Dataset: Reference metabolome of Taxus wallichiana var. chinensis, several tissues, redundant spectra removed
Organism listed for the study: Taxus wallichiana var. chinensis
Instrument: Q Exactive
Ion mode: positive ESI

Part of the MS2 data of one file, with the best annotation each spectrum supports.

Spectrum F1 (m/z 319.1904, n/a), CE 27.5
319.1903 100 C19H27O4+ precursor
233.1169 11 C14H17O3+ (C5H10O lost)
301.1796 5 C19H25O3+ (H2O lost)
273.1845 5 C18H25O2+ (CH2O2 lost)
215.1070 4 C14H15O2+
213.1277 3 C15H17O+
231.1383 3 C15H19O2+ (C4H8O2 lost)
195.1170 2
255.1744 2 C18H23O+ (CH2O2 + H2O lost)
283.1686 2 C19H23O2+ (2 H2O lost)
Assignment: The ion is C19H27O4+.

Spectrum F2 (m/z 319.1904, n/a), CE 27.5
319.1903 100 C19H27O4+ precursor
301.1797 26 C19H25O3+ (H2O lost)
243.1382 2 C16H19O2+ (C3H8O2 lost)
217.1224 2 C14H17O2+
199.1118 2 C14H15O+
145.0642 1 C10H9O+
283.1698 1 C19H23O2+ (2 H2O lost)
185.0961 1 C13H13O+
301.2150 1
258.1611 1
Assignment: Likely formula C19H26O4 ([M+H]+, ion C19H27O4+).
Possible structures for C19H26O4 [M+H]+ (probability): 0.06 COc1cc2c(cc1C(=O)O)CCC1C2(C)CCC(O)C1(C)C | 0.04 10,12,18-trihydroxy-7-oxo-20-norabieta-8,11,13-triene, CC(C)c1cc2c(cc1O)C1(O)CCCC(C)(CO)C1CC2=O | 0.03 CC(C)c1cc2c(oc1=O)C1(C)CCC(O)C(C)(C)C1CC2=O | 0.87 other

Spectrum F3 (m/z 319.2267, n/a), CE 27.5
319.2260 100 C20H31O3+ precursor
301.2164 100 C20H29O2+ (H2O lost)
271.2051 33 C19H27O+ (CH4O2 lost)
93.0703 32 C7H9+
107.0860 32 C8H11+
283.2061 30 C20H27O+ (2 H2O lost)
147.0803 30 C10H11O+
119.0857 28 C9H11+
185.1326 28 C14H17+
105.0706 26 C8H9+
Assignment: The ion is C20H31O3+.

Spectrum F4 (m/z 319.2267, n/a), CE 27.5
319.2268 100 C20H31O3+ precursor
289.2160 56 C19H29O2+ (CH2O lost)
119.0857 52 C9H11+
107.0860 36 C8H11+
151.1116 32 C10H15O+
177.1275 30 C12H17O+
271.2049 30
95.0860 24 C7H11+
133.1014 23 C10H13+
109.1017 22 C8H13+
Assignment: Level 3: related to the [M+H-H2O]+ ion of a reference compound, CC(CCC1(C)C(C)CCC2(CO)C(CO)=CCCC21)CC(=O)O, with -H2 (-2.0157 Da). 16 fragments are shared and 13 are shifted. That gives C20H31O3+. The formula is firmer than the structure.

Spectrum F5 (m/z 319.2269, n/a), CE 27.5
301.2160 100 C20H29O2+ (H2O lost)
319.2262 99 C20H31O3+ precursor
133.1013 35 C10H13+
283.2064 34 C20H27O+ (2 H2O lost)
95.0860 34 C7H11+
247.1699 34 C16H23O2+ (C4H8O lost)
145.1013 33 C11H13+
67.0550 26 C5H7+
147.1169 24 C11H15+
105.0703 24 C8H9+
Assignment: The ion is C20H31O3+.

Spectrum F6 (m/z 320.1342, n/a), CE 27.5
112.0760 100 C6H10NO+
158.0812 92 C7H12NO3+
70.0659 62 C4H8N+
116.0710 17 C5H10NO2+
140.0707 15 C7H10NO2+
Assignment: Likely formula C13H21NO8 ([M+H]+, ion C13H22NO8+). Likely class: Carboxylic acids and derivatives.
Possible structures for C13H21NO8 [M+H]+ (probability): 0.16 CC(=O)N1CCCC1C(=O)OC1OC(CO)C(O)C(O)C1O (in silico) | 0.84 other

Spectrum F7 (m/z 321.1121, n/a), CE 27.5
261.0908 100 C18H13O2+ (C2H4O2 lost)
289.0856 86 C19H13O3+ (CH4O lost)
321.1120 83 C20H17O4+ precursor
246.0670 20 C17H10O2+•
306.0888 15 C19H14O4+•
290.0932 12 C19H14O3+•
257.0590 8
274.0620 7
278.0937 7
219.0170 5
Assignment: The ion is C20H17O4+.

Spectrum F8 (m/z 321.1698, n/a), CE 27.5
321.1695 100 C18H25O5+ precursor
267.1379 29 C18H19O2+ (3 H2O lost)
285.1481 25 C18H21O3+ (2 H2O lost)
163.1116 18 C11H15O+
225.1274 16 C16H17O+ (C2H8O4 lost)
123.0804 12 C8H11O+
149.0599 12 C9H9O2+
147.0802 12 C10H11O+
303.1599 10 C18H23O4+ (H2O lost)
119.0858 10 C9H11+
Assignment: Likely formula C18H24O5 ([M+H]+, ion C18H25O5+).
Possible structures for C18H24O5 [M+H]+ (probability): 0.19 CC12CCC3C(CCC4(O)C(O)C(=O)C=CC34O)C1CCC2=O | 0.81 other

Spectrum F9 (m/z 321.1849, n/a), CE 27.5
279.1743 100 C20H23O+ (C2H2O lost)
321.1851 35 C22H25O2+ precursor
264.1507 11 C19H20O+•
261.1647 8 C20H21+ (C2H4O2 lost)
93.0704 7 C7H9+
223.1123 5 C16H15O+ (C6H10O lost)
219.1172 5 C17H15+
232.1239 3
195.1171 3
237.1270 3
Assignment: The ion is C22H25O2+.

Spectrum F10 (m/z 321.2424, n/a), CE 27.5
133.1013 100 C10H13+
303.2318 78 C20H31O2+ (H2O lost)
119.0856 69 C9H11+
67.0551 66 C5H7+
161.0960 65 C11H13O+
81.0342 64 C5H5O+
91.0549 58 C7H7+
179.1066 53 C11H15O2+
151.1120 46 C10H15O+
95.0496 36 C6H7O+
Assignment: The ion is C20H33O3+.

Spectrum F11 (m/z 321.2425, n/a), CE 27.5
321.2423 100 C20H33O3+ precursor
95.0861 83 C7H11+
285.2215 33 C20H29O+ (2 H2O lost)
159.1169 26 C12H15+
291.2314 25 C19H31O2+ (CH2O lost)
109.1016 24 C8H13+
177.1275 23 C12H17O+
267.2107 22 C20H27+ (3 H2O lost)
121.1013 21 C9H13+
303.2313 21 C20H31O2+ (H2O lost)
Assignment: The ion is C20H33O3+. Likely class: Prenol lipids.

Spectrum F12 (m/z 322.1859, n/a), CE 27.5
125.0962 100 C8H13O+
107.0859 59 C8H11+
160.0756 23 C10H10NO+
142.0652 19
85.0289 7 C4H5O2+
83.0497 3
79.0548 2
69.0341 2
97.0289 2
81.0705 2
Assignment: The ion is C14H28NO7+.

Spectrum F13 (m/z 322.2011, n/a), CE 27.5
322.2010 100 C18H28NO4+ precursor
304.1906 29 C18H26NO3+ (H2O lost)
180.1018 21 C10H14NO2+
276.1958 14 C17H26NO2+ (CH2O2 lost)
114.0555 5 C5H8NO2+
164.0707 5 C9H10NO2+
67.0550 4 C5H7+
81.0705 4 C6H9+
70.0658 4 C4H8N+
134.0966 4 C9H12N+
Assignment: The ion is C18H28NO4+.

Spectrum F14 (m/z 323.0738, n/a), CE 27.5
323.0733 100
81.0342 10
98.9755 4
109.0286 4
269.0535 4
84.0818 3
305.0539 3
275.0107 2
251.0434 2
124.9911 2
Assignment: Unknown.

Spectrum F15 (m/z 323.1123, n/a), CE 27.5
147.0440 100 C9H7O2+
323.1113 37 C16H19O7+ precursor
119.0492 8 C8H7O+
81.0341 6 C5H5O+
109.0288 6 C6H5O2+
164.0706 5
71.0499 4
123.0443 3
Assignment: The ion is C16H19O7+.

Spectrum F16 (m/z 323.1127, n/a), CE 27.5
147.0441 100 C9H7O2+
323.1123 32 C16H19O7+ precursor
119.0495 11 C8H7O+
109.0289 10 C6H5O2+
99.0446 9 C5H7O2+
81.0342 8 C5H5O+
113.0600 6 C6H9O2+
71.0500 4
165.0542 4
75.0449 3
Assignment: The ion is C16H19O7+.

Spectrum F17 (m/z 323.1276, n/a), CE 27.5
137.0597 100 C8H9O2+
323.1275 95 C20H19O4+ precursor
161.0596 70 C10H9O2+
291.1015 59 C19H15O3+ (CH4O lost)
199.0754 42 C13H11O2+
231.0802 39 C17H11O+ (C3H8O3 lost)
259.0747 34 C18H11O2+ (C2H8O2 lost)
263.1066 31 C18H15O2+ (C2H4O2 lost)
276.0776 22 C18H12O3+•
260.0831 21 C18H12O2+•
Assignment: The ion is C20H19O4+.

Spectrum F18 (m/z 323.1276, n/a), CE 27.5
323.1278 100 C20H19O4+ precursor
295.1329 67 C19H19O3+ (CO lost)
253.0856 13 C16H13O3+ (C4H6O lost)
252.0779 8 C16H12O3+•
280.1090 8 C18H16O3+•
267.1381 6 C18H19O2+ (C2O2 lost)
252.1147 6
225.0915 6 C15H13O2+ (C5H6O2 lost)
277.1219 5 C19H17O2+ (CH2O2 lost)
235.0750 5 C16H11O2+ (C4H8O2 lost)
Assignment: The ion is C20H19O4+.

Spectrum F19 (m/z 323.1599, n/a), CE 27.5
164.0705 100 C9H10NO2+
182.0812 54 C9H12NO3+
124.0758 32 C7H10NO+
136.0757 17 C8H10NO+
147.0441 5 C9H7O2+
96.0812 4 C6H10N+
Assignment: Tentative composition C16H23N2O5+.

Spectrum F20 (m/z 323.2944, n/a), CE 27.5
95.0860 100 C7H11+
81.0707 99 C6H9+
69.0708 96 C5H9+
83.0864 93 C6H11+
57.0707 68 C4H9+
71.0862 64 C5H11+
109.1015 62 C8H13+
107.0858 55 C8H11+
97.1015 53 C7H13+
161.1324 29 C12H17+
Assignment: The ion is C21H39O2+.

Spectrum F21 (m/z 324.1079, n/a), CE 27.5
162.0549 100 C9H8NO2+
134.0601 65 C8H8NO+
324.1076 11 C15H18NO7+ precursor
85.0290 5 C4H5O2+
Assignment: Formula only (level 4): ion C15H18NO7+; adduct uncertain.

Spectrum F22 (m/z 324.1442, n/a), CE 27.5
124.0395 100 C6H6NO2+
324.1442 55 C16H22NO6+ precursor
119.0858 18 C9H11+
137.0962 12 C9H13O+
95.0860 9 C7H11+
91.0547 6 C7H7+
147.0806 4 C10H11O+
93.0703 4 C7H9+
109.1017 4 C8H13+
67.0549 2
Assignment: Tentative composition C16H22NO6+.

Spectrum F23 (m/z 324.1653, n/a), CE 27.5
85.0654 100 C5H9O+
127.0754 77 C7H11O2+
289.1277 46 C13H21O7+ (H2O + NH3 lost)
81.0706 43 C6H9+
85.0290 42 C4H5O2+
109.0650 28 C7H9O+
283.0791 24
190.0984 17 C12H14O2+•
191.0816 12
127.0390 12 C6H7O3+
Assignment: Likely formula C13H22O8 ([M+NH4]+, ion C13H26NO8+).

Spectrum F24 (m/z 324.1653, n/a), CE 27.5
85.0654 100 C5H9O+
127.0755 89 C7H11O2+
85.0291 13 C4H5O2+
81.0707 12 C6H9+
109.0651 10 C7H9O+
148.0473 9
70.0659 9
112.0759 7
147.0442 7 C9H7O2+
167.0341 5 C8H7O4+
Assignment: Likely formula C13H22O8 ([M+NH4]+, ion C13H26NO8+).

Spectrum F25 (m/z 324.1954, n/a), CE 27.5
324.1955 100 C21H26NO2+ precursor
176.1433 47 C12H18N+
103.0546 23 C8H7+
107.0495 16 C7H7O+
131.0493 16 C9H7O+
79.0549 5 C6H7+
149.0589 1
105.0701 1
121.0646 1
189.1506 1
Assignment: The ion is C21H26NO2+.

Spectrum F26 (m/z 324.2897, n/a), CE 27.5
62.0609 100 C2H8NO+
324.2895 43 C20H38NO2+ precursor
81.0706 17 C6H9+
95.0860 14 C7H11+
67.0550 14 C5H7+
69.0707 8 C5H9+
109.1014 7 C8H13+
282.1937 5
93.0702 4 C7H9+
79.0548 4 C6H7+
Assignment: Lipid NAE 18:2 (C20H37NO2, [M+H]+); chains and positions are not fixed.

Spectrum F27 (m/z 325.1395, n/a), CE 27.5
145.0760 100 C9H9N2+
325.1389 90 C15H21N2O6+ precursor
163.0863 35 C9H11N2O+
131.0490 11 C9H7O+
85.0291 7 C4H5O2+
163.0495 6 C8H7N2O2+
145.0502 3
127.0389 3
247.1075 3
147.0439 3
Assignment: Likely formula C15H20N2O6 ([M+H]+, ion C15H21N2O6+). Likely class: Organooxygen compounds.
Possible structures for C15H20N2O6 [M+H]+ (probability): 0.14 Cc1ccc2nc(COC3OC(CO)C(O)C(O)C3O)[nH]c2c1 (in silico) | 0.86 other

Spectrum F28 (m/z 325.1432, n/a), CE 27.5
325.1431 100 C20H21O4+ precursor
265.1225 11 C18H17O2+ (C2H4O2 lost)
237.1276 9 C17H17O+ (C3H4O3 lost)
223.1108 8
181.1006 6 C14H13+
221.0951 6
279.1364 6
155.0852 5 C12H11+
195.1162 5 C15H15+
183.0798 5 C13H11O+
Assignment: The ion is C20H21O4+.

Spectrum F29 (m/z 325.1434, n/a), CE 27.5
325.1432 100 C20H21O4+ precursor
282.0886 17 C17H14O4+•
237.0910 12 C16H13O2+ (C4H8O2 lost)
283.0963 11 C17H15O4+ (C3H6 lost)
265.0857 11 C17H13O3+ (C3H8O lost)
282.1246 9 C18H18O3+•
267.0650 8 C16H11O4+ (C4H10 lost)
255.1009 5 C16H15O3+ (C4H6O lost)
240.0778 5 C15H12O3+•
209.0964 5 C15H13O+
Assignment: The ion is C20H21O4+.

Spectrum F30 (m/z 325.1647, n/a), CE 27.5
307.1542 100 C17H23O5+ (H2O lost)
173.0961 39 C12H13O+
289.1433 27 C17H21O4+ (2 H2O lost)
325.1665 24 C17H25O6+ precursor
259.1325 24 C16H19O3+ (CH6O3 lost)
241.1220 18 C16H17O2+ (CH8O4 lost)
225.1278 13 C16H17O+
271.1327 13 C17H19O3+ (3 H2O lost)
277.1432 12 C16H21O4+ (CH4O2 lost)
276.1357 12 C16H20O4+•
Assignment: Likely formula C17H24O6 ([M+H]+, ion C17H25O6+).

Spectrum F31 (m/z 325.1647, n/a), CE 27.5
307.1537 100 C17H23O5+ (H2O lost)
325.1650 32 C17H25O6+ precursor
173.0960 23 C12H13O+
289.1429 22 C17H21O4+ (2 H2O lost)
199.1116 15 C14H15O+
271.1326 14 C17H19O3+ (3 H2O lost)
225.1273 12 C16H17O+
259.1330 12 C16H19O3+ (CH6O3 lost)
241.1219 8 C16H17O2+ (CH8O4 lost)
243.1376 7 C16H19O2+ (CH6O4 lost)
Assignment: Likely formula C17H24O6 ([M+H]+, ion C17H25O6+).

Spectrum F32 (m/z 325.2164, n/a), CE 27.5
325.2159 100 C22H29O2+ precursor
268.1821 15 C19H24O+•
223.1481 9 C17H19+
283.1327 9
97.0654 9 C6H9O+
131.0858 7 C10H11+
183.1163 6 C14H15+
157.1015 6 C12H13+
267.1750 5 C19H23O+ (C3H6O lost)
133.1011 5 C10H13+
Assignment: The ion is C22H29O2+.
Possible structures (probability): 0.30 megestrol, CC(=O)C1(O)CCC2C3C=C(C)C4=CC(=O)CCC4(C)C3CCC21C as [M+H-H2O]+ | 0.12 C=C1CC2C3C=CC4=CC=CCC4(C)C3CCC2(C)C1(O)C(C)=O as [M+H]+ | 0.06 C#CCC1CC2C3CCC(=O)C3(C)CCC2C2(C)CCC(=O)C=C12 as [M+H]+ | 0.03 CC#CC1(O)CCC2C3C=CC4=CC(=O)CCC4(C)C3CCC21C as [M+H]+ (in silico) | 0.49 other

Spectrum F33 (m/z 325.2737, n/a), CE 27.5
95.0860 100 C7H11+
325.2733 94 C20H37O3+ precursor
81.0706 92 C6H9+
83.0498 62 C5H7O+
67.0550 51 C5H7+
109.1014 44 C8H13+
93.0704 42 C7H9+
107.0860 40 C8H11+
55.0552 39 C4H7+
121.1012 37 C9H13+
Assignment: The ion is C20H37O3+.

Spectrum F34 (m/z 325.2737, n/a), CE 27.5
95.0860 100 C7H11+
81.0706 97 C6H9+
325.2734 84 C20H37O3+ precursor
109.1015 60 C8H13+
83.0498 59 C5H7O+
93.0704 44 C7H9+
67.0551 41 C5H7+
107.0860 39 C8H11+
55.0552 36 C4H7+
69.0707 33 C5H9+
Assignment: The ion is C20H37O3+.

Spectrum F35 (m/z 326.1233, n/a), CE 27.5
107.0495 100 C7H7O+
178.0712 28 C6H12NO5+
131.0340 21 C5H7O4+
326.1220 21 C15H20NO7+ precursor
132.0808 21 C9H10N+
160.0605 20 C6H10NO4+
79.0549 12 C6H7+
266.1016 7 C13H16NO5+ (C2H4O2 lost)
149.0602 6 C9H9O2+
280.1173 5 C14H18NO5+ (CH2O2 lost)
Assignment: Likely formula C15H19NO7 ([M+H]+, ion C15H20NO7+).

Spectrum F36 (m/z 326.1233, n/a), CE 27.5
132.0809 100 C9H10N+
280.1178 29 C14H18NO5+ (CH2O2 lost)
326.1240 15 C15H20NO7+ precursor
178.0862 13 C10H12NO2+
105.0704 6 C8H9+
129.0914 4 C7H13O2+
103.0394 4 C4H7O3+
83.0863 4
130.0654 4
131.0339 3
Assignment: Likely formula C15H19NO7 ([M+H]+, ion C15H20NO7+).

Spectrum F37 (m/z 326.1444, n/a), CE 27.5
129.0547 100 C6H9O3+
147.0651 26 C6H11O4+
59.0500 20 C3H7O+
101.0601 12 C5H9O2+
115.0393 9 C5H7O3+
85.0290 7 C4H5O2+
180.0868 3
87.0445 2
Assignment: Likely formula C12H20O9 ([M+NH4]+, ion C12H24NO9+).

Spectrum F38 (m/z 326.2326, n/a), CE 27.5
133.1012 100 C10H13+
109.1015 89 C8H13+
151.1118 58 C10H15O+
107.0859 44 C8H11+
81.0705 35 C6H9+
105.0703 32 C8H9+
67.0551 32 C5H7+
291.1951 31 C18H27O3+ (H2O + NH3 lost)
91.0547 25 C7H7+
169.1224 24 C10H17O2+
Assignment: Likely formula C18H28O4 ([M+NH4]+, ion C18H32NO4+).
